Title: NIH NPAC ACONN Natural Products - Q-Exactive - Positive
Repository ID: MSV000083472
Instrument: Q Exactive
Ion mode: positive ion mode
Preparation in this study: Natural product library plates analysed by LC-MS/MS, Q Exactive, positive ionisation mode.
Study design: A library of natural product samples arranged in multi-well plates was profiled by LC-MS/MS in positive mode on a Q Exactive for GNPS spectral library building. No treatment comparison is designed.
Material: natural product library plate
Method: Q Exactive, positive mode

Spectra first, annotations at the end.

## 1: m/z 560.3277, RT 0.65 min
69.034;11 (C4H5O+), 83.049;8 (C5H7O+), 87.044;32 (C4H7O2+), 89.060;100 (C4H9O2+), 99.044;27 (C5H7O2+), 111.044;19 (C6H7O2+), 121.079;5, 125.060;9 (C7H9O2+), 131.070;7 (C6H11O3+), 133.086;46 (C6H13O3+), 155.070;25 (C8H11O3+), 173.081;8 (C8H13O4+), 177.112;9 (C8H17O4+), 353.419;6
## 2: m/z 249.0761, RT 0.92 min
68.997;4, 99.044;5 (C5H7O2+), 125.023;4, 151.039;100 (C8H7O3+ (C5H6O2 lost)), 161.060;4, 207.065;19 (C11H11O4+ (C2H2O lost)), 217.050;5 (C12H9O4+ (CH4O lost)), 221.081;3, 231.065;4 (C13H11O4+ (H2O lost)), 249.076;72 (C13H13O5+ precursor)
## 3: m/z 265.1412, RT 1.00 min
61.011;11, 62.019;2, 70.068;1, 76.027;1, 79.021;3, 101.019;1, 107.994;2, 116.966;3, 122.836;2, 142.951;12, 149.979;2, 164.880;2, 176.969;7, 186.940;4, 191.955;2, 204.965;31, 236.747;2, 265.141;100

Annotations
1 (560.3277): Likely formula C24H46O13 ([M+NH4]+, ion C24H50NO13+).
2 (249.0761): Likely formula C13H12O5 ([M+H]+, ion C13H13O5+).
Structure candidates for C13H12O5 [M+H]+, most likely first: Aloenin aglycone, COc1cc(-c2c(C)cc(O)cc2O)oc(=O)c1 0.28; 6-(2,6-dimethoxyphenyl)-4-hydroxypyran-2-one, COc1cccc(OC)c1-c1cc(O)cc(=O)o1 0.05; not listed 0.67
3 (265.1412): No annotation.
